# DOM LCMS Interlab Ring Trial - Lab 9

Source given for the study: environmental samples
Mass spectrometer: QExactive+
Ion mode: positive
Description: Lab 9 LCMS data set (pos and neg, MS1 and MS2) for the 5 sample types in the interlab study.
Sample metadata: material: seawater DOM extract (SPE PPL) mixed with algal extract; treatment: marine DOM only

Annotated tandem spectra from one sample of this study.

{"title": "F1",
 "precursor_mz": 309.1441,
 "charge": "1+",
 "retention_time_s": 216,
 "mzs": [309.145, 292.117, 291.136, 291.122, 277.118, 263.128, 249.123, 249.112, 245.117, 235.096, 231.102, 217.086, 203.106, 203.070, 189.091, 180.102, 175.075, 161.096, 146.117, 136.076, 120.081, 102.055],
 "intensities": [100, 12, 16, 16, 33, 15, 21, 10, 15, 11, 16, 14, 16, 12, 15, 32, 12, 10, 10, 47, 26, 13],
 "label": ["C15H21N2O5+ (precursor)", "", "", "", "", "", "C13H17N2O3+ (C2H4O2 lost)", "C14H17O4+ (CH4N2O lost)", "", "C13H15O4+ (C2H6N2O lost)", "C14H15O3+ (CH6N2O2 lost)", "C13H13O3+ (C2H8N2O2 lost)", "C13H15O2+", "C12H11O3+", "C12H13O2+", "C10H14NO2+", "C11H11O2+", "C11H13O+", "C7H16NO2+", "C8H10NO+", "C8H10N+", "C4H8NO2+"]}
Result: C15H21N2O5+; most likely C15H20N2O5 as [M+H]+. No structure assigned. (p = 0.95).
Ranked candidates for C15H20N2O5 [M+H]+: COC(=O)CC(N)C(=O)NC(Cc1ccccc1)C(=O)OC: 0.53 | something else: 0.47

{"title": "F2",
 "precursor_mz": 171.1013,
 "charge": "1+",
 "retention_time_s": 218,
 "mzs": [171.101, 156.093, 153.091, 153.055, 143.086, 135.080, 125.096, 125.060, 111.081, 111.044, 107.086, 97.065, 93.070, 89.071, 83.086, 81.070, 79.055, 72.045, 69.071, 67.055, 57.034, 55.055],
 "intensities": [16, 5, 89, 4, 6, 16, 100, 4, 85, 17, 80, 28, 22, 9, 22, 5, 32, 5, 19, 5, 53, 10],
 "label": ["C9H15O3+ (precursor)", "", "C9H13O2+ (H2O lost)", "", "", "C9H11O+ (2 H2O lost)", "C8H13O+ (CH2O2 lost)", "", "C7H11O+ (C2H4O2 lost)", "C6H7O2+ (C3H8O lost)", "C8H11+ (CH2O2 + H2O lost)", "C6H9O+ (C3H6O2 lost)", "C7H9+ (C2H6O3 lost)", "", "C6H11+ (C3H4O3 lost)", "C6H9+ (C3H6O3 lost)", "C6H7+ (C3H8O3 lost)", "", "C5H9+", "C5H7+", "C3H5O+", "C4H7+"]}
Result: C9H15O3+; most likely C9H14O3 as [M+H]+. No structure assigned. (p = 0.91)

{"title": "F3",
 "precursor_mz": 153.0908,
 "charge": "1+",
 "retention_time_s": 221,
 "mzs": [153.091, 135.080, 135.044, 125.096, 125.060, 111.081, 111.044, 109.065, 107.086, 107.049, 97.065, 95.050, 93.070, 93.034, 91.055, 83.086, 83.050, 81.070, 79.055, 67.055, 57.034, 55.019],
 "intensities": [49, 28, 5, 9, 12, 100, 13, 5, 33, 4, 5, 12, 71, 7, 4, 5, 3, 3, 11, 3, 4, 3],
 "label": ["C9H13O2+ (precursor)", "C9H11O+ (H2O lost)", "", "C8H13O+ (CO lost)", "C7H9O2+ (C2H4 lost)", "C7H11O+ (C2H2O lost)", "C6H7O2+ (C3H6 lost)", "C7H9O+ (C2H4O lost)", "C8H11+ (CH2O2 lost)", "C7H7O+ (C2H6O lost)", "C6H9O+ (C3H4O lost)", "C6H7O+ (C3H6O lost)", "C7H9+ (C2H4O2 lost)", "C6H5O+ (C3H8O lost)", "C7H7+ (C2H6O2 lost)", "C6H11+ (C3H2O2 lost)", "", "", "C6H7+ (C3H6O2 lost)", "", "C3H5O+ (C6H8O lost)", ""]}
Result: The ion is C9H13O2+. (p = 1.00)
